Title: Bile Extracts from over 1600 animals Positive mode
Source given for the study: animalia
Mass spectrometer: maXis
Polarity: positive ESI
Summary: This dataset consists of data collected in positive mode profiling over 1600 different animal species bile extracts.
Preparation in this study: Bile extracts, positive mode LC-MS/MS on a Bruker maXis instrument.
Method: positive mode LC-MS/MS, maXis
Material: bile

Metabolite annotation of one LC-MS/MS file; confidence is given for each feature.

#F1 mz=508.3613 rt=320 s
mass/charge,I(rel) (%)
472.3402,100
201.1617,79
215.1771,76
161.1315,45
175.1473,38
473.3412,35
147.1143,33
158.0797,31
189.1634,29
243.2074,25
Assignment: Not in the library, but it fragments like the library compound (CC(CCC(O)C(C)C(=O)O)C1CCC2C3C(O)CC4CC(O)CCC4(C)C3CCC12C) offset by +57.0215 = +C2H3NO. Likely C29H49NO6, observed as [M+H]+. The formula is firmer than the structure.
Peak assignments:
- m/z 147.1143 C11H15+
- m/z 161.1315 C12H17+
- m/z 175.1473 C13H19+
- m/z 189.1634 C14H21+
- m/z 201.1617 C15H21+
- m/z 215.1771 C16H23+
- m/z 243.2074 C18H27+
- m/z 472.3402 C29H46NO4+ loss of 2 H2O

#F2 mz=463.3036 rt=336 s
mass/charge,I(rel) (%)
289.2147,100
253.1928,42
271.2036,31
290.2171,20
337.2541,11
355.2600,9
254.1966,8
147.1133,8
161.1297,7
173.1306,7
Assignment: C27H43O6+; most likely C27H42O6 as [M+H]+. No structure assigned. Confidence 0.91.
Peak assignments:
- m/z 161.1297 C12H17+
- m/z 173.1306 C13H17+
- m/z 253.1928 C19H25+
- m/z 271.2036 C19H27O+
- m/z 289.2147 C19H29O2+
- m/z 337.2541 C17H37O6+
- m/z 355.2600 C24H35O2+

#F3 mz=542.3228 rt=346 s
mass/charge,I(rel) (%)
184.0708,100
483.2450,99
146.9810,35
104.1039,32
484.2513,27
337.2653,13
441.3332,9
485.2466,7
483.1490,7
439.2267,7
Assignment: Ion formula C26H50NNaO7P+; adduct and structure open. Confidence 0.97.
Peak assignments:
- m/z 146.9810 C2H5NaO4P+
- m/z 483.2450 C23H41NaO7P+ loss of C3H9N

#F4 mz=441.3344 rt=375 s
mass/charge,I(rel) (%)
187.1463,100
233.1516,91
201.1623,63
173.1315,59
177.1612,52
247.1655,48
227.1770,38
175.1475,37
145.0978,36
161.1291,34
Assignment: Ion formula C29H45O3+; adduct and structure open. Confidence 1.00.
Peak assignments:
- m/z 173.1315 C13H17+
- m/z 175.1475 C13H19+
- m/z 177.1612 C13H21+
- m/z 187.1463 C14H19+
- m/z 201.1623 C15H21+
- m/z 227.1770 C17H23+
- m/z 233.1516 C15H21O2+
- m/z 247.1655 C16H23O2+

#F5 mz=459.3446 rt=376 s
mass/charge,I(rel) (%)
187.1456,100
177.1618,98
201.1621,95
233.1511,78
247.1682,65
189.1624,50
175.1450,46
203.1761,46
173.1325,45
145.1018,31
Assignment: C29H47O4+; most likely C29H46O4 as [M+H]+. No structure assigned. Confidence 0.99.
Peak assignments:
- m/z 173.1325 C13H17+
- m/z 175.1450 C13H19+
- m/z 177.1618 C13H21+
- m/z 187.1456 C14H19+
- m/z 189.1624 C14H21+
- m/z 201.1621 C15H21+
- m/z 203.1761 C15H23+
- m/z 233.1511 C15H21O2+
- m/z 247.1682 C16H23O2+

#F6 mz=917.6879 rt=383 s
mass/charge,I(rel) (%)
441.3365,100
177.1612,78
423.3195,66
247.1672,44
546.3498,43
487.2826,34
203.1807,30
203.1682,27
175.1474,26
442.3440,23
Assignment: Ion formula C58H93O8+; adduct and structure open. Confidence 0.94.
Peak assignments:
- m/z 175.1474 C13H19+
- m/z 177.1612 C13H21+
- m/z 247.1672 C16H23O2+
- m/z 423.3195 C29H43O2+
- m/z 441.3365 C29H45O3+
- m/z 487.2826 C32H39O4+

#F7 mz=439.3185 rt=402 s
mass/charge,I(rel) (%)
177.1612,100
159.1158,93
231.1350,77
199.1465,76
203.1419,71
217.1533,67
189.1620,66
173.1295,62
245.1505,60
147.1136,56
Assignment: Ion formula C29H43O3+; adduct and structure open. Confidence 1.00.
Peak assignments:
- m/z 159.1158 C12H15+
- m/z 173.1295 C13H17+
- m/z 177.1612 C13H21+
- m/z 189.1620 C14H21+
- m/z 199.1465 C15H19+
- m/z 203.1419 C14H19O+
- m/z 231.1350 C15H19O2+
- m/z 245.1505 C16H21O2+

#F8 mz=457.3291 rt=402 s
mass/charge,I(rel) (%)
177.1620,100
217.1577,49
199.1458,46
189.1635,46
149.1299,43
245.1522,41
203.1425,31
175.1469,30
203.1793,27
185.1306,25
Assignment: C29H45O4+; most likely C29H44O4 as [M+H]+. No structure assigned. Confidence 0.81.
Peak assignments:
- m/z 149.1299 C11H17+
- m/z 175.1469 C13H19+
- m/z 177.1620 C13H21+
- m/z 185.1306 C14H17+
- m/z 189.1635 C14H21+
- m/z 199.1458 C15H19+
- m/z 203.1425 C14H19O+
- m/z 203.1793 C15H23+
- m/z 217.1577 C15H21O+
- m/z 245.1522 C16H21O2+

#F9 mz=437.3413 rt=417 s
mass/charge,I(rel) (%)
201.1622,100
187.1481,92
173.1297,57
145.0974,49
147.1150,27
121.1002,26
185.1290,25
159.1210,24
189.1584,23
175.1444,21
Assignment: Ion formula C30H45O2+; adduct and structure open. Confidence 0.93.
Peak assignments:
- m/z 121.1002 C9H13+
- m/z 147.1150 C11H15+
- m/z 173.1297 C13H17+
- m/z 187.1481 C14H19+
- m/z 201.1622 C15H21+

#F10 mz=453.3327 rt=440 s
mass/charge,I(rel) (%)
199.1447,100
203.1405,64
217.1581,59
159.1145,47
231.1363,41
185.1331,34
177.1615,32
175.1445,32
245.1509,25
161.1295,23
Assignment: Ion formula C30H45O3+; adduct and structure open. Confidence 0.98.
Peak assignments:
- m/z 159.1145 C12H15+
- m/z 177.1615 C13H21+
- m/z 199.1447 C15H19+
- m/z 203.1405 C14H19O+
- m/z 217.1581 C15H21O+
- m/z 231.1363 C15H19O2+
- m/z 245.1509 C16H21O2+

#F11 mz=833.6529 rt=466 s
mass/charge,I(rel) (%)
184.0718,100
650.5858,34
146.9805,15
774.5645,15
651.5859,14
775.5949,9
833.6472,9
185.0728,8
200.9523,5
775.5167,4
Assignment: Ion formula C47H91N2NaO6P+; adduct and structure open. Confidence 0.98.
Peak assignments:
- m/z 200.9523 C4H3NaO6P+
- m/z 774.5645 C44H82NNaO6P+ loss of C3H9N
- m/z 833.6472 C47H91N2NaO6P+ (precursor)

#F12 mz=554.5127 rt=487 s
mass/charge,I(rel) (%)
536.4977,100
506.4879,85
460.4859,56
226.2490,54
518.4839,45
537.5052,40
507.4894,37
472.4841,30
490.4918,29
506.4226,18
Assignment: C34H68NO4+; most likely C34H67NO4 as [M+H]+. No structure assigned. Class: Sphingolipids. Confidence 0.98.
Peak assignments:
- m/z 226.2490 C15H32N+
- m/z 460.4859 C32H62N+ loss of C2H6O4
- m/z 472.4841 C33H62N+ loss of CH6O4
- m/z 490.4918 C33H64NO+ loss of CH2O2 + H2O
- m/z 506.4879 C33H64NO2+ loss of CH4O2
- m/z 518.4839 C34H64NO2+ loss of 2 H2O
- m/z 536.4977 C34H66NO3+ loss of H2O

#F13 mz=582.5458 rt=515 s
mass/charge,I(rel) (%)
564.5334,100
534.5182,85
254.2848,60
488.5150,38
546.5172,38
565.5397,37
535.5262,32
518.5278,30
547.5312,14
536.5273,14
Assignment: C36H72NO4+; most likely C36H71NO4 as [M+H]+. No structure assigned. Confidence 0.96.
Peak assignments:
- m/z 488.5150 C34H66N+ loss of C2H6O4
- m/z 518.5278 C35H68NO+ loss of CH2O2 + H2O
- m/z 534.5182 C35H68NO2+ loss of CH4O2
- m/z 546.5172 C36H68NO2+ loss of 2 H2O
- m/z 564.5334 C36H70NO3+ loss of H2O

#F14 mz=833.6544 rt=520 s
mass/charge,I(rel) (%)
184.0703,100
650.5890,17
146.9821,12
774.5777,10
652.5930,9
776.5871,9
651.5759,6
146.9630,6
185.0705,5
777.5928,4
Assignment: Ion formula C47H91N2NaO6P+; adduct and structure open. Confidence 0.97.
Peak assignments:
- m/z 774.5777 C44H82NNaO6P+ loss of C3H9N
- m/z 776.5871 C44H84NNaO6P+ loss of C3H7N

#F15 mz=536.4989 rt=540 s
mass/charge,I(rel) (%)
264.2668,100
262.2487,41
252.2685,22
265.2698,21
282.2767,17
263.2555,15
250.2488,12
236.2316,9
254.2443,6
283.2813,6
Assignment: Fragments are those of a ceramide. Mass fits Cer 34:2;O2, C34H65NO3, as [M+H]+. Sum composition; the individual chains are not resolved.
Peak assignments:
- m/z 250.2488 C17H32N+
- m/z 252.2685 C17H34N+
- m/z 254.2443 C16H32NO+
- m/z 262.2487 C18H32N+
- m/z 264.2668 C18H34N+
- m/z 282.2767 C18H36NO+

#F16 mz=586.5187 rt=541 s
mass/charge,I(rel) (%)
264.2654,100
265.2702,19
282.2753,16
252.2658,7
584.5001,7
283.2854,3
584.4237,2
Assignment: C38H68NO3+; most likely C38H67NO3 as [M+H]+. No structure assigned. Confidence 0.99.
Peak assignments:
- m/z 252.2658 C17H34N+
- m/z 264.2654 C18H34N+
- m/z 282.2753 C18H36NO+

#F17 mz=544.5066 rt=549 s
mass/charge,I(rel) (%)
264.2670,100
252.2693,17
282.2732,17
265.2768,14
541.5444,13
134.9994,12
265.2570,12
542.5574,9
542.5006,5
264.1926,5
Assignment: Level 3: Cer 18:1;O2/18:2 | C36H67NO3 | [M+H-H2O]+.
Peak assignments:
- m/z 264.1926 C16H26NO2+
- m/z 264.2670 C18H34N+
